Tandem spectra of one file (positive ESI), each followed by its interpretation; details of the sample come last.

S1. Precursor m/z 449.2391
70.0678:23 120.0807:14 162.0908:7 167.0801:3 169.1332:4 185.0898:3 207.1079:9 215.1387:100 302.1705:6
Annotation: C22H33N4O6+; most likely C22H32N4O6 as [M+H]+. No structure assigned. Likely class: Polypeptides. (p = 0.96). Observed at 531 s.
Candidates for C22H32N4O6 [M+H]+, with the chance of each: 17% CC(C)C(NC(=O)C1CCCN1C(=O)C(CO)NC(=O)C(N)Cc1ccccc1)C(=O)O (in silico); 3% CC(C)C(NC(=O)C1CCCN1C(=O)C(Cc1ccccc1)NC(=O)C(N)CO)C(=O)O (in silico); 80% not listed
Peak assignments: 120.0807: C8H10N+; 162.0908: C10H12NO+; 169.1332: C9H17N2O+; 207.1079: C6H15N4O4+; 215.1387: C10H19N2O3+; 302.1705: C13H24N3O5+

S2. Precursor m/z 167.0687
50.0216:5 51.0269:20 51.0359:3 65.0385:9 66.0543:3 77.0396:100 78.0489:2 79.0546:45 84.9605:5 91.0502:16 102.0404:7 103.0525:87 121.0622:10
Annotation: The ion is C9H11O3+. (p = 0.95). Observed at 542 s.
Peak assignments: 65.0385: C5H5+; 77.0396: C6H5+ (C3H6O3 lost); 79.0546: C6H7+ (C3H4O3 lost)

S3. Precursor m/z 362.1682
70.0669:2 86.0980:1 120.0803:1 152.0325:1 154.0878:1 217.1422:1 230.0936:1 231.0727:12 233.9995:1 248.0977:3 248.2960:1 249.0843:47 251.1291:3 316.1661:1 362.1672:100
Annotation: C16H25N3NaO5+; most likely C16H25N3O5 as [M+Na]+. No structure assigned. (p = 0.98). Observed at 537 s.
Candidates for C16H25N3O5 [M+Na]+, with the chance of each: 14% CCC(C)C(NC(=O)C1CCCN1C(=O)C1CCC(=O)N1)C(=O)O (in silico); 8% CC(C)CC(NC(=O)C1CCCN1C(=O)C1CCC(=O)N1)C(=O)O (in silico); 78% not listed
Peak assignments: 249.0843: C10H14N2NaO4+; 251.1291: C14H19O4+; 362.1672: precursor

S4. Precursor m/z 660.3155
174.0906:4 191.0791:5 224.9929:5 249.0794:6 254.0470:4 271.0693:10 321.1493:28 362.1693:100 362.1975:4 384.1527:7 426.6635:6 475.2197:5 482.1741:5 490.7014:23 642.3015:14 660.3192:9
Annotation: C31H43FN7O8+ fits the precursor and fragments; [M+H]+ of C31H42FN7O8. Structure not assigned. Observed at 545 s.
Peak assignments: 642.3015: C31H41FN7O7+ (H2O lost); 660.3192: precursor

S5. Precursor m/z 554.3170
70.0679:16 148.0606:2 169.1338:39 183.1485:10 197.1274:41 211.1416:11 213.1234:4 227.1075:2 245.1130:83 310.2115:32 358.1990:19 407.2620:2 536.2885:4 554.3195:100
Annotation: C26H44N5O8+; most likely C26H43N5O8 as [M+H]+. No structure assigned. Likely class: Polypeptides. (p = 1.00). Observed at 572 s.
Peak assignments: 169.1338: C9H17N2O+; 197.1274: C8H15N5O+•; 211.1416: C6H19N4O4+; 213.1234: C10H17N2O3+; 245.1130: C10H17N2O5+; 310.2115: C16H28N3O3+; 358.1990: C16H28N3O6+; 554.3195: precursor

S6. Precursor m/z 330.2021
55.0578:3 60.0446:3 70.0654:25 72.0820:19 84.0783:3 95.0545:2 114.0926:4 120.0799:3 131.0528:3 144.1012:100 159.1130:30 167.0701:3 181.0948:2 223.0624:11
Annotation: C15H28N3O5+; most likely C15H27N3O5 as [M+H]+. No structure assigned. Likely class: Carboxylic acids and derivatives. (p = 0.93). Observed at 583 s.
Candidates for C15H27N3O5 [M+H]+, with the chance of each: 15% CCOC(=O)C1CCCN1C(=O)C(NC(=O)C(N)CO)C(C)C (in silico); 85% not listed
Peak assignments: 70.0654: C4H8N+; 72.0820: C4H10N+; 144.1012: C7H14NO2+; 159.1130: C7H15N2O2+

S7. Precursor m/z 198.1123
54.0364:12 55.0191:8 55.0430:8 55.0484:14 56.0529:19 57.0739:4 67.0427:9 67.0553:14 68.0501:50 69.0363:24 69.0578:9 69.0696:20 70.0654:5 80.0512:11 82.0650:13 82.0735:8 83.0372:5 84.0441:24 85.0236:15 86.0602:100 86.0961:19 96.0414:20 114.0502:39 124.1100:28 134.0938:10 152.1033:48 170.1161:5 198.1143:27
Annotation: The ion is C10H16NO3+. (p = 1.00). Observed at 572 s.
Candidates for C10H15NO3 [M+H]+, with the chance of each: 13% 5-oxo-1-pent-4-enylpyrrolidine-2-carboxylic acid, C=CCCCN1C(=O)CCC1C(=O)O; 87% not listed
Peak assignments: 55.0191: C3H3O+; 67.0553: C5H7+; 68.0501: C4H6N+; 69.0696: C5H9+; 70.0654: C4H8N+; 82.0650: C5H8N+; 84.0441: C4H6NO+; 86.0602: C4H8NO+; 86.0961: C5H12N+; 198.1143: precursor

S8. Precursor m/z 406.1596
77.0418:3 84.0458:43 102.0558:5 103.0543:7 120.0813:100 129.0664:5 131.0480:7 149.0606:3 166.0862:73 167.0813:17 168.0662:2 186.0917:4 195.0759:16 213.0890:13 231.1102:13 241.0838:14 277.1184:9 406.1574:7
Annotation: The ion is C19H24N3O7+. Likely class: Carboxylic acids and derivatives. (p = 1.00). Observed at 540 s.
Peak assignments: 102.0558: C4H8NO2+; 103.0543: C8H7+; 120.0813: C8H10N+; 129.0664: C5H9N2O2+; 166.0862: C9H12NO2+; 167.0813: C8H11N2O2+; 195.0759: C9H11N2O3+; 213.0890: C12H11N3O+•; 241.0838: C10H13N2O5+; 277.1184: C14H17N2O4+; 406.1574: precursor

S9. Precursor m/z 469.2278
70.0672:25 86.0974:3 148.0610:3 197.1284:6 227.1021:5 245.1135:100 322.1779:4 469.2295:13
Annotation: C21H33N4O8+; most likely C21H32N4O8 as [M+H]+. No structure assigned. Likely class: Polypeptides. (p = 0.99). Observed at 552 s.
Candidates for C21H32N4O8 [M+H]+, with the chance of each: 14% CCC(C)C(NC(=O)C1CCC(=O)N1)C(=O)N1CCCC1C(=O)NC(CCC(=O)O)C(=O)O (in silico); 86% not listed
Peak assignments: 197.1284: C10H17N2O2+; 227.1021: C10H15N2O4+; 245.1135: C10H17N2O5+; 469.2295: precursor

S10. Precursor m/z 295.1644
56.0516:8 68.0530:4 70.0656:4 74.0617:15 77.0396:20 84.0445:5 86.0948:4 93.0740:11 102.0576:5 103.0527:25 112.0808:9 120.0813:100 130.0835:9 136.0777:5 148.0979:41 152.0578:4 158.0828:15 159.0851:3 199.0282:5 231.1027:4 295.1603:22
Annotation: C15H23N2O4+; most likely C15H22N2O4 as [M+H]+. No structure assigned. (p = 0.95). Observed at 561 s.
Candidates for C15H22N2O4 [M+H]+, with the chance of each: 17% CC(C)C(NC(=O)C(O)C(N)Cc1ccccc1)C(=O)O; 8% CC1OC(CO)C(NC(=O)C(N)Cc2ccccc2)C1O; 8% CCCC(NC(=O)C(O)C(N)Cc1ccccc1)C(=O)O; 67% not listed
Peak assignments: 70.0656: C4H8N+; 77.0396: C6H5+; 84.0445: C4H6NO+; 120.0813: C8H10N+; 148.0979: C6H14NO3+

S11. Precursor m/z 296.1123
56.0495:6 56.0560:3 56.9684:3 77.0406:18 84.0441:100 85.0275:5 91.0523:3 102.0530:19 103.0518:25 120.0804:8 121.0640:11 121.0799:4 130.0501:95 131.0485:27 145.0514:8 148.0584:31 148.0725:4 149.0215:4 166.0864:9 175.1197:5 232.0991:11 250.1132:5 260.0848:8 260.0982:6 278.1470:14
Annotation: C14H18NO6+; most likely C14H17NO6 as [M+H]+. No structure assigned. (p = 0.96). Observed at 522 s.
Peak assignments: 56.0495: C3H6N+; 84.0441: C4H6NO+; 85.0275: C4H5O2+; 120.0804: C8H10N+; 121.0640: C8H9O+; 130.0501: C5H8NO3+; 131.0485: C9H7O+; 166.0864: C9H12NO2+

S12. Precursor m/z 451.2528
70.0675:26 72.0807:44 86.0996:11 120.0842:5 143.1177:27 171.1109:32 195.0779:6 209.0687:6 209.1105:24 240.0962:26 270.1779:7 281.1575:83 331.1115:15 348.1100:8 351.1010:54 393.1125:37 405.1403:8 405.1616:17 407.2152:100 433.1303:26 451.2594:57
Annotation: C20H36N4NaO6+; most likely C20H36N4O6 as [M+Na]+. No structure assigned. This ion alone may not settle the call. (p = 0.92). Observed at 559 s.
Peak assignments: 72.0807: C4H10N+; 143.1177: C7H15N2O+; 171.1109: C6H16N2NaO2+; 240.0962: C8H15N3NaO4+; 270.1779: C11H25N3NaO3+; 281.1575: C11H22N4NaO3+; 407.2152: C19H32N2NaO6+ (CH4N2 lost)

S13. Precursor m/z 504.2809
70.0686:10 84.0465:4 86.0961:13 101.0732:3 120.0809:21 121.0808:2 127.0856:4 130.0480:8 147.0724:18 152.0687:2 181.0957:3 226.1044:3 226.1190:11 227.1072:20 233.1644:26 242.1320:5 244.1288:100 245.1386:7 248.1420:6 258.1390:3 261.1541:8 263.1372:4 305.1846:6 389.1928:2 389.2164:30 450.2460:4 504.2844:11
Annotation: The ion is C25H38N5O6+. (p = 0.99). Observed at 577 s.
Peak assignments: 86.0961: C5H12N+; 120.0809: C8H10N+; 226.1190: C10H16N3O3+; 227.1072: C15H15O2+; 233.1644: C14H21N2O+; 244.1288: C10H18N3O4+; 389.2164: C20H29N4O4+; 504.2844: precursor

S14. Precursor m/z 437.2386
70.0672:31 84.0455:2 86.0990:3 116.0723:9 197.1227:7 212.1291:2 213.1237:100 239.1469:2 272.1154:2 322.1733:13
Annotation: C21H33N4O6+; most likely C21H32N4O6 as [M+H]+. No structure assigned. Likely class: Polypeptides. (p = 0.97). Observed at 573 s.
Candidates for C21H32N4O6 [M+H]+, with the chance of each: 7% CCC(C)C(NC(=O)C1CCC(=O)N1)C(=O)N1CCCC1C(=O)N1CCCC1C(=O)O (in silico); 4% CC(C)CC(NC(=O)C1CCC(=O)N1)C(=O)N1CCCC1C(=O)N1CCCC1C(=O)O (in silico); 89% not listed
Peak assignments: 213.1237: C10H17N2O3+

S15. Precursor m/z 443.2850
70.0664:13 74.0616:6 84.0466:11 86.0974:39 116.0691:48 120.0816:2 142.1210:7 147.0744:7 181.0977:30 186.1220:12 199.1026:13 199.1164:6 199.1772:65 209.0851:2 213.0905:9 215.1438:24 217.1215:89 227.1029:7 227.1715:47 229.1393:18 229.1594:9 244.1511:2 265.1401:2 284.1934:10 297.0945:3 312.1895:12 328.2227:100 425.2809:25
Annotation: C21H39N4O6+; most likely C21H38N4O6 as [M+H]+. No structure assigned. (p = 0.96). Observed at 564 s.
Peak assignments: 86.0974: C5H12N+; 181.0977: C9H13N2O2+; 213.0905: C14H13O2+; 215.1438: C15H19O+; 227.1029: C10H15N2O4+; 229.1594: C16H21O+; 328.2227: C16H30N3O4+

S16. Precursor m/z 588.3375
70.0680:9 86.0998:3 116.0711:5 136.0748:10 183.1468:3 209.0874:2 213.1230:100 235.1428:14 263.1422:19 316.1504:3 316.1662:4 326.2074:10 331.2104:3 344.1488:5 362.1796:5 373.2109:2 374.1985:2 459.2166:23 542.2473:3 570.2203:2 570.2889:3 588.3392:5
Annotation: C30H46N5O7+; most likely C30H45N5O7 as [M+H]+. No structure assigned. Likely class: Polypeptides. (p = 0.95). Observed at 576 s.
Candidates for C30H45N5O7 [M+H]+, with the chance of each: 14% CCC(C)C(NC(=O)C(NC(=O)C(N)Cc1ccc(O)cc1)C(C)C)C(=O)N1CCCC1C(=O)N1CCCC1C(=O)O (in silico); 7% CC(C)CC(NC(=O)C(NC(=O)C(N)Cc1ccc(O)cc1)C(C)C)C(=O)N1CCCC1C(=O)N1CCCC1C(=O)O (in silico); 79% not listed
Peak assignments: 116.0711: C5H10NO2+; 136.0748: C6H8N4+•; 213.1230: C10H17N2O3+; 326.2074: C16H28N3O4+; 344.1488: C19H22NO5+; 588.3392: precursor

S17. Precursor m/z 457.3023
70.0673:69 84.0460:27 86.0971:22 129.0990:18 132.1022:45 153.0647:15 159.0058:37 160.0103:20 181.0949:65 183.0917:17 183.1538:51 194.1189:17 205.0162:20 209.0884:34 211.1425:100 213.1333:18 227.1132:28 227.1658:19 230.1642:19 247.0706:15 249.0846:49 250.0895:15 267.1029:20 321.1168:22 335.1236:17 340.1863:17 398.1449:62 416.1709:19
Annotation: No confident match or formula. Observed at 534 s.

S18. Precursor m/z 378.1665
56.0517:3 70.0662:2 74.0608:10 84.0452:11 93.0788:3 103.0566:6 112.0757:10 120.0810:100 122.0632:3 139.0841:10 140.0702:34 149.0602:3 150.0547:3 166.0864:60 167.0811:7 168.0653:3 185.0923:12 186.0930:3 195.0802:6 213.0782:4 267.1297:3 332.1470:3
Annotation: C18H24N3O6+; most likely C18H23N3O6 as [M+H]+. No structure assigned. (p = 0.71). Observed at 521 s.
Candidates for C18H25N3O7 [M+H-H2O]+, with the chance of each: 12% Glu-Thr-Phe, CC(O)C(NC(=O)C(N)CCC(=O)O)C(=O)NC(Cc1ccccc1)C(=O)O; 88% not listed
Peak assignments: 74.0608: C3H8NO+; 84.0452: C4H6NO+; 112.0757: C6H10NO+; 120.0810: C8H10N+; 140.0702: C7H10NO2+; 166.0864: C9H12NO2+; 167.0811: C8H11N2O2+; 185.0923: C8H13N2O3+; 195.0802: C14H11O+

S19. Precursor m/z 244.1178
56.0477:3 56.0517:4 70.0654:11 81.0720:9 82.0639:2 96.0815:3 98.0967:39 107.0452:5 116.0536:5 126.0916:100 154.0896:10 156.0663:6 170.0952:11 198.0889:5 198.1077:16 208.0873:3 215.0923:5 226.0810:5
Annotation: C11H18NO5+; most likely C11H17NO5 as [M+H]+. No structure assigned. Likely class: Carboxylic acids and derivatives. (p = 0.95). Observed at 529 s.
Candidates for C11H17NO5 [M+H]+, with the chance of each: 7% CC(OC(=O)CN1CCCCCC1=O)C(=O)O (in silico); 3% (2-oxoazepan-1-yl)methyl (E)-4,4-dihydroxybut-2-enoate, O=C(C=CC(O)O)OCN1CCCCCC1=O; 90% not listed
Peak assignments: 70.0654: C4H8N+; 98.0967: C6H12N+; 126.0916: C7H12NO+; 156.0663: C7H10NO3+ (C4H8O2 lost); 215.0923: C10H15O5+ (CH3N lost)

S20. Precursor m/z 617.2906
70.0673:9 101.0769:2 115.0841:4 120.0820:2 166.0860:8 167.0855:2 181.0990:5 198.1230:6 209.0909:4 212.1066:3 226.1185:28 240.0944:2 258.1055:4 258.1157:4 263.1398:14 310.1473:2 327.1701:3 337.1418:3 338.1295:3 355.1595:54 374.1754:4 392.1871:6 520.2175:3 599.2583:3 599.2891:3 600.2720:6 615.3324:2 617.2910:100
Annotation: C29H41N6O9+; most likely C29H40N6O9 as [M+H]+. No structure assigned. Likely class: Polypeptides. (p = 0.96). Observed at 571 s.
Candidates for C29H40N6O9 [M+H]+, with the chance of each: 17% NC(=O)CCC(NC(=O)C1CCCN1)C(=O)NC(CCC(=O)O)C(=O)N1CCCC1C(=O)NC(Cc1ccccc1)C(=O)O (in silico); 83% not listed
Peak assignments: 120.0820: C8H10N+; 166.0860: C9H12NO2+; 212.1066: C14H14NO+; 226.1185: C10H16N3O3+; 240.0944: C5H14N5O6+; 258.1055: C5H16N5O7+; 263.1398: C14H19N2O3+; 327.1701: C19H23N2O3+; 374.1754: C24H24NO3+; 392.1871: C24H26NO4+; 617.2910: precursor

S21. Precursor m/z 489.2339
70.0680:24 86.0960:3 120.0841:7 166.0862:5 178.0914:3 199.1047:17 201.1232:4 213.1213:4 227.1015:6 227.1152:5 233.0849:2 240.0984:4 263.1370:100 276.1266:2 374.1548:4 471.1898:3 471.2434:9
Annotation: C24H33N4O7+; most likely C24H32N4O7 as [M+H]+. No structure assigned. Likely class: Polypeptides. (p = 0.91). Observed at 567 s.
Peak assignments: 166.0862: C9H12NO2+; 199.1047: C4H15N4O5+; 227.1015: C10H15N2O4+; 227.1152: C9H15N4O3+; 240.0984: C10H14N3O4+

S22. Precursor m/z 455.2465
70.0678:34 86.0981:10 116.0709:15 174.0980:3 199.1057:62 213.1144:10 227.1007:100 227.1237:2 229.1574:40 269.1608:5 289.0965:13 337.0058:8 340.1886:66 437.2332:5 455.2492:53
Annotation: C21H35N4O7+; most likely C21H34N4O7 as [M+H]+. No structure assigned. Likely class: Polypeptides. (p = 0.98). Observed at 545 s.
Candidates for C21H34N4O7 [M+H]+, with the chance of each: 7% CCC(C)C(NC(=O)C(CCC(=O)O)NC(=O)C1CCCN1)C(=O)N1CCCC1C(=O)O (in silico); 4% CC(C)CC(NC(=O)C(CCC(=O)O)NC(=O)C1CCCN1)C(=O)N1CCCC1C(=O)O (in silico); 89% not listed
Peak assignments: 116.0709: C5H10NO2+; 213.1144: C12H13N4+; 229.1574: C14H19N3+•; 340.1886: C16H26N3O5+; 455.2492: precursor

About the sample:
Source given for the study: vinegar
Instrument: Agilent 5977B,  TripleTOF5600
Sample metadata: material: commercial vinegar
Study: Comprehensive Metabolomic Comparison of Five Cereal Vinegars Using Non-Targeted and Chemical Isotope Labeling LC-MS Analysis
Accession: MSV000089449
